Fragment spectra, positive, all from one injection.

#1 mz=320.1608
84.081 <8> <C5H10N+>;
86.096 <20> <C5H12N+>;
88.042 <11>;
116.071 <33> <C5H10NO2+>;
120.081 <65> <C8H10N+>;
127.087 <100> <C6H11N2O+ loss of C10H11NO3>;
128.088 <10>;
130.065 <9> <C9H8N+ loss of C7H14N2O4>;
136.063 <10>;
143.120 <7>;
144.083 <17>;
155.082 <23> <C7H11N2O2+ loss of C9H11NO2>;
159.092 <22> <C10H11N2+ loss of C6H11NO4>;
177.104 <12>;
188.071 <67> <C11H10NO2+ loss of C5H12N2O2>;
189.084 <13>;
263.139 <35> <C14H19N2O3+ loss of C2H3NO>;
264.144 <13>
Annotation?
Ion C16H22N3O4+, likely [M+H]+ of C16H21N3O4; structure open. Retention 146 s.
Ranked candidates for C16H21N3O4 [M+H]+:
  Gly-Phe-Pro, NCC(=O)NC(Cc1ccccc1)C(=O)N1CCCC1C(=O)O: 11%
  Gly-Pro-Phe, NCC(=O)N1CCCC1C(=O)NC(Cc1ccccc1)C(=O)O: 5%
  something else: 84%

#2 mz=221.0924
79.053 <25>;
84.081 <27> <C5H10N+ loss of C6H3NO3>;
85.080 <12>;
103.055 <16> <C8H7+ loss of C3H6N2O3>;
105.070 <12> <C8H9+ loss of C3H4N2O3>;
107.049 <69> <C7H7O+ loss of C4H6N2O2>;
113.964 <11>;
113.996 <17>;
115.053 <13>;
130.065 <68> <C9H8N+ loss of C2H5NO3>;
132.047 <61>;
132.082 <75> <C9H10N+ loss of C2H3NO3>;
136.076 <14> <C8H10NO+ loss of C3H3NO2>;
149.904 <13>;
157.076 <22> <C10H9N2+ loss of CH2O2 + H2O>;
158.061 <100> <C10H8NO+ loss of CH5NO2>;
175.087 <35> <C10H11N2O+ loss of CH2O2>;
216.109 <12>
What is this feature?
Ion C11H13N2O3+, likely [M+H]+ of C11H12N2O3; structure open. Retention 76 s.
Ranked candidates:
  2-hydroxy-tryptophan, NC(Cc1c(O)[nH]c2ccccc12)C(=O)O as [M+H]+: 15%
  Indole-3-pyrubate, O=C(O)C(=O)Cc1c[nH]c2ccccc12 as [M+NH4]+: 4%
  2-amino-3-(5-oxo-2,3-dihydroindol-3-yl)propanoic acid, NC(CC1CN=C2C=CC(=O)C=C21)C(=O)O as [M+H]+: 3%
  something else: 78%

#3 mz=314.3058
81.070 <10> <C6H9+>;
83.086 <8> <C6H11+>;
84.960 <7>;
86.061 <9> <C4H8NO+>;
95.086 <10> <C7H11+>;
97.103 <6>;
109.101 <5> <C8H13+>;
254.288 <6>;
266.285 <14> <C18H36N+ loss of CH4O2>;
268.301 <43> <C18H38N+ loss of CH2O2>;
278.280 <7>;
279.270 <4>;
279.289 <6>;
284.295 <100> <C18H38NO+ loss of CH2O>;
285.298 <12>;
296.296 <70> <C19H38NO+ loss of H2O>;
297.300 <10>;
314.307 <52> <precursor>
What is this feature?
Composition C19H40NO2+; not identified further. Retention 355 s.
Ranked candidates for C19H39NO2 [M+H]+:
  2-amino-1-hydroxynonadecan-3-one, CCCCCCCCCCCCCCCCC(=O)C(N)CO: 21%
  something else: 79%

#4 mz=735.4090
116.072 <18> <C5H10NO2+>;
120.082 <26>;
136.075 <28> <C8H10NO+>;
185.165 <31> <C10H21N2O+>;
213.159 <37> <C11H21N2O2+>;
217.134 <70> <C13H17N2O+>;
218.137 <24>;
233.132 <17> <C18H17+>;
245.128 <100> <C14H17N2O2+>;
246.132 <17>;
261.124 <13> <C14H17N2O3+>;
263.143 <22> <C19H19O+>;
360.192 <58> <C19H26N3O4+>;
361.203 <19>;
376.224 <16> <C20H30N3O4+>;
388.182 <10>;
408.193 <16> <C23H26N3O4+>;
523.257 <16> <C28H35N4O6+>
Best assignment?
Ion C39H55N6O8+, likely [M+H]+ of C39H54N6O8; structure open. Class: Polypeptides. Retention 183 s.
Ranked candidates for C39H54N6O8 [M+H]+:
  CC(C)CC(N)C(=O)NC(C(=O)NC(Cc1ccc(O)cc1)C(=O)N1CCCC1C(=O)NC(Cc1ccccc1)C(=O)N1CCCC1C(=O)O)C(C)C: 51%
  something else: 49%

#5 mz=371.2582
93.071 <39> <C7H9+>;
95.086 <22> <C7H11+>;
107.087 <25>;
121.065 <21> <C8H9O+>;
131.087 <29>;
135.081 <21> <C9H11O+>;
157.102 <19>;
159.118 <22>;
161.096 <19> <C11H13O+>;
175.146 <19>;
197.132 <40> <C15H17+ loss of C9H18O3>;
209.130 <29>;
227.143 <19> <C16H19O+ loss of C8H16O2>;
307.243 <20> <C23H31+ loss of CH2O2 + H2O>;
335.236 <100> <C24H31O+ loss of 2 H2O>;
353.248 <65> <C24H33O2+ loss of H2O>;
354.250 <31>;
371.256 <44> <precursor>
Which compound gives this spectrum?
Composition C24H35O3+; not identified further. Retention 265 s.

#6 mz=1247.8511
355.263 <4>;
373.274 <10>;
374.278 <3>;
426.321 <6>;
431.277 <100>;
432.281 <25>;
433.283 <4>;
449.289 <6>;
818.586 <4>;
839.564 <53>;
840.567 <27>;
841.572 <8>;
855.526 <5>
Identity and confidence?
Unknown. Retention 295 s.

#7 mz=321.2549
86.062 <9>;
100.112 <100> <C6H14N+>;
101.115 <8>;
117.139 <10> <C6H17N2+>;
136.935 <8>;
149.060 <23> <C9H9O2+ loss of C10H24N2>;
163.113 <64>;
188.916 <9>;
202.084 <9>;
237.870 <9>;
247.085 <8>;
248.166 <18> <C15H22NO2+ loss of C4H11N>;
250.897 <8>;
264.978 <8>;
265.191 <41> <C15H25N2O2+ loss of C4H8>;
281.116 <8>;
318.156 <13>;
321.252 <65> <precursor>
Which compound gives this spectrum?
C19H32N2O2, seen as [M+H]+; assigned to Camylofin, CCN(CC)CCNC(C(=O)OCCC(C)C)c1ccccc1. Retention 246 s.
Ranked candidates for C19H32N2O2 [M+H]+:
  Camylofin, CCN(CC)CCNC(C(=O)OCCC(C)C)c1ccccc1: 100%
  something else: 0%

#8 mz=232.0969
79.055 <60> <C6H7+ loss of C7H7NO3>;
84.048 <22>;
88.934 <12>;
91.054 <100> <C7H7+ loss of C6H7NO3>;
93.071 <32>;
96.046 <33>;
103.055 <84> <C8H7+ loss of C5H7NO3>;
105.070 <21> <C8H9+ loss of C5H5NO3>;
107.048 <20> <C7H7O+ loss of C6H7NO2>;
128.007 <14>;
131.058 <20>;
141.069 <13> <C11H9+ loss of C2H5NO3>;
148.102 <13>;
158.096 <34> <C11H12N+ loss of C2H2O3>;
168.943 <14>;
186.090 <79>;
196.080 <14>;
232.098 <49> <precursor>
Identity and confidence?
Composition C13H14NO3+; not identified further. Retention 175 s.

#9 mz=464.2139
84.080 <6> <C5H10N+>;
86.061 <86> <C4H8NO+>;
86.096 <7> <C5H12N+>;
87.060 <4>;
116.072 <5> <C5H10NO2+>;
120.081 <55> <C8H10N+>;
129.102 <6> <C6H13N2O+>;
136.077 <6>;
143.082 <29> <C6H11N2O2+>;
144.081 <5> <C10H10N+>;
147.076 <9> <C5H11N2O3+>;
155.082 <4>;
171.077 <49> <C7H11N2O3+>;
172.081 <5>;
177.103 <25> <C10H13N2O+>;
223.107 <6> <C11H15N2O3+>;
260.125 <100> <C10H18N3O5+>;
261.128 <21>
Which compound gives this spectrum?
Ion C21H30N5O7+, likely [M+H]+ of C21H29N5O7; structure open. Retention 142 s.
Ranked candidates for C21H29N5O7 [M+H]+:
  CC(NC(=O)CNC(=O)C1CC(O)CN1C(=O)C(Cc1ccccc1)NC(=O)CN)C(=O)O (in silico): 22%
  something else: 78%

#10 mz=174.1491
78.997 <10>;
83.074 <9>;
86.097 <100> <C5H12N+ loss of C4H8O2>;
87.099 <14>;
90.903 <29>;
90.978 <9>;
92.902 <8>;
97.937 <8>;
108.915 <7>;
116.927 <8>;
131.931 <9>;
132.951 <13>;
139.022 <7>;
144.965 <7>;
149.108 <8>;
154.942 <8>;
158.056 <9>;
160.044 <7>
Best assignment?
Ion C9H20NO2+, likely [M+H]+ of C9H19NO2; structure open. Retention 157 s.

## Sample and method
Organism: Bacteroides fragilis
Acquired on: maXis
Preparation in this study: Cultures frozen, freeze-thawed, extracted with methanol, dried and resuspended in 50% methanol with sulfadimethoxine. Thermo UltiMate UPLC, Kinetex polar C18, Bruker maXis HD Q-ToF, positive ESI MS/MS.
Strain: Bacteroides fragilis 3_1_12
Extract: methanol
Time: 72 h anaerobic incubation
Medium: fecal culture medium with bile salts
Method: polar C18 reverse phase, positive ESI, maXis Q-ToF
Material: bacterial culture
Dataset: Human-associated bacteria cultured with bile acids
